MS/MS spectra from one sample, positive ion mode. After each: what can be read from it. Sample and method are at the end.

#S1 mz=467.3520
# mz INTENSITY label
1 467.3511 1000 precursor
2 449.3404 236 C31H45O2+ loss of H2O
3 407.3305 344 C29H43O+ loss of C2H4O2
4 389.3212 127 C29H41+ loss of C2H6O3
5 327.2313 158 C22H31O2+
6 315.2304 208
7 313.2159 85 C21H29O2+
8 221.1533 83 C14H21O2+
9 201.1643 84 C15H21+
10 199.1478 208 C15H19+
11 191.1793 130 C14H23+
12 189.1635 174 C14H21+
13 187.1485 86 C14H19+
14 185.1323 319 C14H17+
15 175.1485 95 C13H19+
16 161.1322 170 C12H17+
17 150.0761 92
18 138.1355 240
19 137.1324 317 C10H17+
20 135.1169 102 C10H15+
21 133.0495 413
22 116.0428 88
23 115.0391 396 C5H7O3+
24 109.1017 83 C8H13+
25 97.0289 145 C5H5O2+
26 95.0859 209 C7H11+
27 82.0736 249
28 81.0703 814 C6H9+
Assignment: Ion formula C31H47O3+; adduct and structure open. Likely class: Prenol lipids. RT 5.5 min.

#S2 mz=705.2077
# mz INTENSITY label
1 613.7645 24
2 565.3143 25
3 561.0994 27
4 371.2636 21
5 363.0917 54 C14H19O11+
6 205.0703 465 C8H13O6+
7 197.9414 23
8 187.0598 1000 C8H11O5+
9 177.0392 34
10 163.0599 348 C6H11O5+
11 159.0285 93 C6H7O5+
12 145.0495 290 C6H9O4+
13 141.0180 276 C6H5O4+
14 133.0496 27
15 127.0390 510 C6H7O3+
16 112.0508 19
17 109.0284 32
18 99.0446 34
19 97.0287 332 C5H5O2+
20 91.0394 105 C3H7O3+
21 85.0288 193 C4H5O2+
22 81.0338 41 C5H5O+
23 73.0291 40
24 61.0292 31
Assignment: Ion formula C26H41O22+; adduct and structure open. RT 5.1 min.

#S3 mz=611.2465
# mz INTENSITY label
1 611.2455 1000 precursor
2 563.2359 10
3 513.6879 10
4 480.5107 10
5 415.1707 20
6 414.1645 184 C21H27NaO7+•
7 413.1532 42
8 399.1396 19
9 392.8442 9
10 383.1458 32 C20H24NaO6+
11 369.1321 12
12 337.7433 18
13 337.7045 19
14 308.3560 10
15 292.1034 9
16 234.0861 14
17 233.0782 14 C11H14NaO4+
18 217.0831 37 C11H14NaO3+
19 203.0677 59 C10H12NaO3+
20 189.0518 102 C9H10NaO3+
21 159.0415 11 C8H8NaO2+
22 127.0998 8
23 125.0105 8
24 111.1136 8
Assignment: C31H40NaO11+; most likely C31H40O11 as [M+Na]+. No structure assigned. Likely class: Dibenzylbutane lignans. RT 5.5 min.

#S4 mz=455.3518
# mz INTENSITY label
1 455.3524 987 precursor
2 437.3407 1000 C30H45O2+ loss of H2O
3 419.3317 462 C30H43O+ loss of 2 H2O
4 295.2419 163
5 229.1584 215
6 217.1585 211 C15H21O+
7 215.1795 177 C16H23+
8 215.1430 215 C15H19O+
9 211.1483 240 C16H19+
10 207.1739 164 C14H23O+
11 203.1796 498 C15H23+
12 199.1474 237 C15H19+
13 191.1793 434 C14H23+
14 189.1640 279 C14H21+
15 187.1477 246 C14H19+
16 185.1326 267 C14H17+
17 183.1169 188 C14H15+
18 173.1327 219 C13H17+
19 171.1174 182 C13H15+
20 163.1479 173 C12H19+
21 147.1165 242 C11H15+
22 135.1168 252 C10H15+
23 133.1008 238 C10H13+
24 121.1013 224 C9H13+
25 119.0857 173 C9H11+
26 109.1013 235 C8H13+
27 107.0858 233 C8H11+
28 95.0859 270 C7H11+
Assignment: Level 3: related to the [M+H-H2O]+ ion of Protopanaxatriol, CC(C)=CCCC(C)(O)C1CCC2(C)C1C(O)CC1C3(C)CCC(O)C(C)(C)C3C(O)CC12C, with -H4 (-4.0313 Da). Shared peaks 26, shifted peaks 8. Ion formula C30H47O3+. The link is tentative. RT 5.5 min.

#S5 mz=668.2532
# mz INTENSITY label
1 428.0031 53
2 356.0363 56
3 343.1536 1000 C20H23O5+
4 337.7143 90
5 311.1270 483 C19H19O4+
6 179.0705 58 C10H11O3+
7 175.9463 44
8 175.0757 119 C11H11O2+
9 161.0593 277 C10H9O2+
10 91.9391 39
11 91.0949 43
Assignment: C31H42NO15+; most likely C31H38O15 as [M+NH4]+. No structure assigned. RT 5.4 min.

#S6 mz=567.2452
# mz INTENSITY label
1 549.2309 139
2 478.1828 259 C24H30O10+•
3 475.1950 200 C25H31O9+ loss of C3H8O3
4 457.1862 185 C25H29O8+
5 404.1449 358
6 401.1638 87
7 383.1480 265
8 382.1384 101
9 371.1497 155 C21H23O6+
10 351.1214 189
11 343.1163 75
12 330.1105 297 C18H18O6+•
13 323.1285 82
14 307.0973 82 C19H15O4+
15 291.1235 153 C16H19O5+
16 279.1220 203 C15H19O5+
17 247.0963 430 C14H15O4+
18 241.1071 94 C12H17O5+
19 235.0963 263 C13H15O4+
20 219.1008 113 C13H15O3+
21 217.0853 144 C13H13O3+
22 205.0858 591 C12H13O3+
23 203.0693 90
24 191.0696 102 C11H11O3+
25 173.0596 279 C11H9O2+
26 167.0701 1000 C9H11O3+
27 137.0599 84 C8H9O2+
28 81.0339 121 C5H5O+
Assignment: C28H39O12+; most likely C28H38O12 as [M+H]+. No structure assigned. RT 5.1 min.
Ranked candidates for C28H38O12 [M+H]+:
- COc1cc(C2OCC3C(c4cc(OC)c(OC(CO)CO)c(OC)c4)OCC23)cc(OC)c1OC(CO)CO (in silico) 12%
- something else 88%

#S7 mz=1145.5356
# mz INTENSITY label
1 1145.5330 781 precursor
2 1071.0671 66
3 745.6904 71
4 685.1790 1000 C24H38NaO21+
5 629.9281 86
6 459.7162 59
7 387.8351 63
8 365.1048 887 C12H22NaO11+
9 358.2216 58
10 355.2141 54
11 337.7513 155
12 337.7128 66
13 117.0118 53
14 82.9563 68
Assignment: C53H86NaO25+; most likely C53H86O25 as [M+Na]+. No structure assigned. Another ion of the same compound would help confirm this. RT 5.8 min.

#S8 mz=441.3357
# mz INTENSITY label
1 441.3313 890 precursor
2 423.3247 510 C29H43O2+ loss of H2O
3 405.3141 1000 C29H41O+ loss of 2 H2O
4 397.1820 355
5 377.3204 276 C28H41+ loss of CH2O2 + H2O
6 311.1473 73
7 261.1817 88
8 215.1426 93 C15H19O+
9 203.0521 96
10 201.1272 101 C14H17O+
11 191.1792 187 C14H23+
12 189.1630 77 C14H21+
13 163.0597 140
14 149.0959 163 C10H13O+
15 146.0526 84
16 145.0492 185
17 127.0388 97 C6H7O3+
18 121.1011 143 C9H13+
19 115.0390 197 C5H7O3+
20 112.1203 147
21 111.1170 143 C8H15+
22 97.0285 121 C5H5O2+
23 95.0858 68 C7H11+
24 93.0701 99 C7H9+
25 85.0290 158 C4H5O2+
26 73.0291 183 C3H5O2+
27 70.0736 94
28 69.0705 273 C5H9+
Assignment: Ion formula C29H45O3+; adduct and structure open. RT 5.1 min.

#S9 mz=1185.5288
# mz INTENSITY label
1 1185.5273 713 precursor
2 863.7606 14
3 823.3770 11
4 685.1786 899 C24H38NaO21+
5 626.6870 11
6 523.1277 18
7 365.1048 1000 C12H22NaO11+
8 360.9782 10
9 343.0627 49 C12H16NaO10+
10 299.0739 17
11 269.0630 10
Assignment: C55H86NaO26+; most likely C55H86O26 as [M+Na]+. No structure assigned. Another ion of the same compound would help confirm this. RT 5.8 min.

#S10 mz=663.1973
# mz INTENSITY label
1 537.6139 29
2 349.9094 31
3 321.0816 67 C12H17O10+
4 285.0612 27
5 259.0840 28
6 253.7446 29
7 236.1672 32
8 177.0392 33
9 164.0764 28
10 163.0599 1000 C6H11O5+
11 159.0290 149 C6H7O5+
12 145.0495 607 C6H9O4+
13 141.0182 557 C6H5O4+
14 127.0390 340 C6H7O3+
15 115.0394 29
16 103.0388 35
17 97.0286 169 C5H5O2+
18 91.0394 320 C3H7O3+
19 85.0289 315 C4H5O2+
20 78.9808 25
21 78.9057 29
22 73.0293 36
23 61.0291 57 C2H5O2+
Assignment: Ion formula C24H39O21+; adduct and structure open. RT 5.8 min.

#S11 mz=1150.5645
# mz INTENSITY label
1 599.3625 21
2 441.3367 149 C29H45O3+
3 423.3251 369 C29H43O2+
4 405.3143 322 C29H41O+
5 377.3199 32
6 367.2617 21
7 363.0913 68 C14H19O11+
8 321.0812 20
9 309.0836 20
10 295.1002 22
11 291.0718 21
12 273.0594 47
13 259.0811 23
14 219.0501 23
15 205.0705 677 C8H13O6+
16 191.1797 22
17 187.0598 1000 C8H11O5+
18 177.0391 23
19 163.0599 58 C6H11O5+
20 159.0294 64 C6H7O5+
21 145.0495 115 C6H9O4+
22 141.0182 169 C6H5O4+
23 133.0495 104 C5H9O4+
24 127.0390 261 C6H7O3+
25 115.0390 59 C5H7O3+
26 97.0287 356 C5H5O2+
27 85.0288 95 C4H5O2+
28 81.0338 19
Assignment: C54H88NO25+; most likely C54H84O25 as [M+NH4]+. No structure assigned. RT 5.2 min.

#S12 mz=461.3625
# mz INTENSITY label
1 461.3624 175 precursor
2 443.3512 362 C29H47O3+ loss of H2O
3 425.3397 48
4 335.2576 197 C21H35O3+
5 317.2472 555 C21H33O2+
6 299.2367 650 C21H31O+
7 281.2264 80
8 239.1638 432 C14H23O3+
9 235.1686 64 C15H23O2+
10 221.1533 65 C14H21O2+
11 207.1741 1000 C14H23O+
12 201.1635 66 C15H21+
13 189.1635 240 C14H21+
14 179.1427 63 C12H19O+
15 175.1476 44 C13H19+
16 159.1166 49 C12H15+
17 147.1167 45 C11H15+
18 139.1118 56 C9H15O+
19 135.1168 59 C10H15+
20 133.1008 59 C10H13+
21 127.0754 151 C7H11O2+
22 119.0854 62 C9H11+
23 113.0600 46 C6H9O2+
24 111.0807 273 C7H11O+
25 109.1012 65 C8H13+
26 109.0650 160 C7H9O+
27 95.0860 53 C7H11+
28 85.0652 91 C5H9O+
Assignment: Tentative composition C29H49O4+. RT 5.6 min.

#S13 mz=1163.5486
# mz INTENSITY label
1 483.3454 93 C31H47O4+
2 465.3369 109 C31H45O3+
3 405.3140 44 C29H41O+
4 339.0929 95 C12H19O11+
5 321.0815 108 C12H17O10+
6 285.0633 45
7 191.1797 57 C14H23+
8 177.0395 63 C6H9O6+
9 163.0599 1000 C6H11O5+
10 159.0287 108 C6H7O5+
11 145.0493 488 C6H9O4+
12 141.8330 39
13 141.0181 427 C6H5O4+
14 127.0391 278 C6H7O3+
15 97.0288 142 C5H5O2+
16 91.0395 153 C3H7O3+
17 85.0287 233 C4H5O2+
Assignment: Ion formula C55H87O26+; adduct and structure open. RT 5.8 min.

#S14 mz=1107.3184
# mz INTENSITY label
1 914.3829 34
2 836.7567 25
3 619.0213 27
4 607.2272 27
5 309.0965 443 C15H17O7+
6 291.0853 186
7 287.0548 250 C15H11O6+
8 273.0757 51 C15H13O5+
9 231.0646 61 C13H11O4+
10 189.0755 459 C8H13O5+
11 171.0646 36
12 167.9249 20
13 165.0548 48 C9H9O3+
14 147.0439 1000 C9H7O2+
15 129.0544 528 C6H9O3+
16 111.0442 127 C6H7O2+
17 110.0418 24
18 91.8988 25
19 87.0445 42 C4H7O2+
20 85.0289 75 C4H5O2+
21 83.0497 78 C5H7O+
Assignment: C50H59O28+; most likely C50H58O28 as [M+H]+. No structure assigned. Likely class: Flavonoids. RT 5.1 min.

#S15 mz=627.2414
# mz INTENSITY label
1 627.2395 1000 precursor
2 604.9194 28
3 556.0648 29
4 445.1753 26
5 430.1582 179
6 413.1559 270 C21H26NaO7+
7 399.1404 146 C20H24NaO7+
8 316.0322 26
9 283.7330 25
10 233.0786 30 C11H14NaO4+
11 219.0633 67 C10H12NaO4+
12 200.9255 26
13 189.0526 56 C9H10NaO3+
14 84.9531 23
15 60.0344 22
16 54.9239 24
Assignment: C31H40NaO12+; most likely C31H40O12 as [M+Na]+. No structure assigned. Likely class: Dibenzylbutane lignans. RT 5.6 min.
Ranked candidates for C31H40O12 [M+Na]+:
- COc1cc(C(O)C(CO)Oc2ccc(C(O)C(CO)Oc3c(OC)cc(CCCO)cc3OC)cc2OC)ccc1O 27%
- COc1cc(C(O)C(CO)Oc2c(OC)cc(C(O)C(CO)Oc3ccc(CCCO)cc3OC)cc2OC)ccc1O (in silico) 11%
- something else 62%

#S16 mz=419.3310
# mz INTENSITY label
1 419.3296 1000 precursor
2 401.3204 162 C30H41+ loss of H2O
3 389.3224 92
4 377.2833 64 C27H37O+ loss of C3H6
5 376.2769 149 C27H36O+•
6 337.7161 76
7 257.0811 152
8 239.1798 71 C18H23+
9 229.1599 72
10 215.1436 75 C15H19O+
11 211.1489 88 C16H19+
12 209.0811 65
13 203.1803 59 C15H23+
14 199.1483 85 C15H19+
15 197.1328 121 C15H17+
16 191.1800 72 C14H23+
17 189.1633 93 C14H21+
18 187.1480 94 C14H19+
19 185.1322 70 C14H17+
20 175.1483 98 C13H19+
21 173.1330 61 C13H17+
22 171.1170 102 C13H15+
23 159.1175 68 C12H15+
24 135.1176 110 C10H15+
25 109.1017 84 C8H13+
26 107.0859 83 C8H11+
27 95.0863 103 C7H11+
28 81.0706 69 C6H9+
Assignment: Ion formula C30H43O+; adduct and structure open. RT 5.4 min.

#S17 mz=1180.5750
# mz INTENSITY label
1 659.3765 17
2 483.3461 180 C31H47O4+
3 465.3358 236 C31H45O3+
4 423.3243 27
5 405.3144 93 C29H41O+
6 339.0919 158 C12H19O11+
7 325.1128 27
8 321.0810 123 C12H17O10+
9 315.1965 20
10 313.2542 23
11 303.0712 35
12 285.0597 35
13 275.1627 28
14 261.1488 30
15 203.1793 15
16 191.1792 63 C14H23+
17 189.1634 16
18 177.0396 33
19 163.0599 1000 C6H11O5+
20 159.0287 122 C6H7O5+
21 145.0494 458 C6H9O4+
22 141.0181 341 C6H5O4+
23 127.0390 301 C6H7O3+
24 115.0393 14
25 103.0394 26
26 97.0287 165 C5H5O2+
27 91.0394 192 C3H7O3+
28 85.0289 243 C4H5O2+
Assignment: C55H90NO26+; most likely C55H86O26 as [M+NH4]+. No structure assigned. Likely class: Organooxygen compounds. RT 5.8 min.

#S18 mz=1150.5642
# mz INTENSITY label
1 471.3469 62 C30H47O4+
2 453.3342 231
3 435.3250 507 C30H43O2+
4 391.3358 34
5 389.3203 24
6 339.0925 154 C12H19O11+
7 325.1143 23
8 321.0810 114 C12H17O10+
9 303.0720 23
10 297.1850 59 C20H25O2+
11 285.1858 30
12 285.0618 31
13 273.1865 29
14 269.2258 35
15 189.1638 28
16 187.1479 45 C14H19+
17 177.0393 30
18 163.0599 1000 C6H11O5+
19 159.0284 125 C6H7O5+
20 151.1479 33
21 149.1321 32
22 145.0493 454 C6H9O4+
23 141.0181 319 C6H5O4+
24 127.0390 288 C6H7O3+
25 103.0393 23
26 97.0286 134 C5H5O2+
27 91.0393 181 C3H7O3+
28 85.0288 218 C4H5O2+
Assignment: C54H88NO25+; most likely C54H84O25 as [M+NH4]+. No structure assigned. RT 5.7 min.
Ranked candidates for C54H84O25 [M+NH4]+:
- CC1(C)CC2C3=CCC4C5(C)CCC(OC6OC(C(=O)O)C(O)C(OC7OC(CO)C(O)C(O)C7OC7OC(CO)C(O)C(O)C7O)C6OC6OC(CO)C(O)C(O)C6O)C(C)(C)C5CCC4(C)C3(C)CC(O)C23CC1OC3=O (in silico) 9%
- Saponoside A, CC1(C)CCC2(C(=O)OC3OC(COC4OC(CO)C(O)C(O)C4O)C(O)C(OC4OC(CO)C(O)C(O)C4O)C3O)CCC3(C)C(=CCC4C5(C)CCC(OC6OC(C(=O)O)C(O)C(O)C6O)C(C)(C=O)C5CCC43C)C2C1 5%
- CC1(C)CCC2(C(=O)O)C(=O)CC3(C)C(=CCC4C5(C)CCC(OC6OC(C(=O)O)C(O)C(OC7OC(CO)C(O)C(O)C7OC7OC(CO)C(O)C(O)C7O)C6OC6OC(CO)C(O)C(O)C6O)C(C)(C)C5CCC43C)C2C1 5%
- CC(=O)OC1C(OC=C(C)C(=O)O)C(C)(C)CC2C3=CCC4C5(C)CCC(OC6OC(C(=O)O)C(OC7OC(CO)C(O)C(O)C7O)C(O)C6OC6OC(CO)C(O)C(O)C6O)C(C)(CO)C5CCC4(C)C3(C)CC(O)C21CO 3%
- something else 78%

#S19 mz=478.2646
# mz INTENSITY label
1 337.7263 68
2 275.1652 42
3 239.1449 33
4 173.1329 36 C13H17+
5 171.1166 32
6 167.1428 61
7 163.0600 57 C6H11O5+
8 150.0760 44 C5H12NO4+
9 149.1324 1000 C11H17+
10 147.1164 54 C11H15+
11 145.0494 196 C6H9O4+
12 135.1169 68 C10H15+
13 133.0494 167 C5H9O4+
14 127.0390 125 C6H7O3+
15 121.1014 358 C9H13+
16 115.0390 421 C5H7O3+
17 109.1016 44 C8H13+
18 107.0858 745 C8H11+
19 97.0288 274 C5H5O2+
20 95.0859 40 C7H11+
21 93.0703 375 C7H9+
22 87.0443 33 C4H7O2+
23 85.0289 191 C4H5O2+
24 81.0705 84 C6H9+
25 79.0547 44 C6H7+
26 73.0290 329 C3H5O2+
27 69.0342 107 C4H5O+
28 57.0342 117 C3H5O+
Assignment: Level 3: related to the [M+NH4]+ ion of a known compound, CC1(C)C2CC=C(COC3OC(COC4OCC(O)(CO)C4O)C(O)C(O)C3O)C1C2, with +CH2 (+14.0157 Da). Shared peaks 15, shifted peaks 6. So [M+NH4]+ of C22H36O10. Likely change: one more CH2 (methylated form or homolog). The link is tentative. RT 5.6 min.

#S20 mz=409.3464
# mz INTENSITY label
1 409.3459 1000 precursor
2 391.3351 147 C29H43+ loss of H2O
3 285.2209 49 C20H29O+
4 269.2260 290 C20H29+
5 267.2101 43 C20H27+
6 257.2258 269 C19H29+
7 255.2103 155 C19H27+
8 253.1943 48 C19H25+
9 241.1935 48
10 229.1954 72 C17H25+
11 217.1946 65 C16H25+
12 215.1789 52 C16H23+
13 203.1796 86 C15H23+
14 201.1638 199 C15H21+
15 191.1788 52 C14H23+
16 191.1427 43 C13H19O+
17 189.1634 179 C14H21+
18 187.1480 148 C14H19+
19 177.1637 211 C13H21+
20 175.1484 53 C13H19+
21 163.1480 245 C12H19+
22 161.1323 59 C12H17+
23 149.1322 53 C11H17+
24 123.1169 47 C9H15+
25 121.1011 46 C9H13+
26 109.1012 61 C8H13+
27 107.0857 57 C8H11+
28 95.0860 106 C7H11+
Assignment: Ion formula C29H45O+; adduct and structure open. RT 5.3 min.

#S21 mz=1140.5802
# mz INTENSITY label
1 745.6516 82
2 447.4301 43
3 443.3517 184 C29H47O3+
4 425.3412 159 C29H45O2+
5 407.3301 116 C29H43O+
6 397.3476 99 C28H45O+
7 379.3348 181 C28H43+
8 339.0914 155 C12H19O11+
9 337.7430 116
10 321.0799 56
11 209.0795 37
12 207.1745 60 C14H23O+
13 206.9087 44
14 189.1637 89 C14H21+
15 163.0600 1000 C6H11O5+
16 159.0280 73 C6H7O5+
17 145.0495 332 C6H9O4+
18 141.0180 285 C6H5O4+
19 127.0390 152 C6H7O3+
20 97.0288 167 C5H5O2+
21 91.0394 151 C3H7O3+
22 85.0289 178 C4H5O2+
Assignment: C53H90NO25+; most likely C53H86O25 as [M+NH4]+. No structure assigned. RT 5.8 min.

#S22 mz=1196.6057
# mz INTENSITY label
1 615.3883 30
2 439.3564 246 C30H47O2+
3 421.3458 335 C30H45O+
4 409.3451 95
5 403.3337 97
6 391.3353 101 C29H43+
7 339.0917 168 C12H19O11+
8 325.1138 24
9 321.0815 108 C12H17O10+
10 303.0705 33
11 285.0610 39
12 231.1743 54 C16H23O+
13 213.1635 25
14 205.1948 26
15 201.1634 44 C15H21+
16 191.1789 66 C14H23+
17 189.1639 28
18 187.1480 24
19 177.0390 31
20 163.0599 1000 C6H11O5+
21 159.0286 116 C6H7O5+
22 145.0494 467 C6H9O4+
23 141.0181 349 C6H5O4+
24 127.0389 279 C6H7O3+
25 103.0392 35
26 97.0287 145 C5H5O2+
27 91.0393 170 C3H7O3+
28 85.0288 269 C4H5O2+
Assignment: C56H94NO26+; most likely C56H90O26 as [M+NH4]+. No structure assigned. RT 5.2 min.

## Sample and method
Species: Camellia japonica
Mass spectrometer: Orbitrap Fusion
Study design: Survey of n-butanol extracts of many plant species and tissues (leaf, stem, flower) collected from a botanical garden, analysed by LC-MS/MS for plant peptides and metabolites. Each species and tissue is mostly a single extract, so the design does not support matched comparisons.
Material: flower
Setting: botanical garden, adult live plants
Dataset: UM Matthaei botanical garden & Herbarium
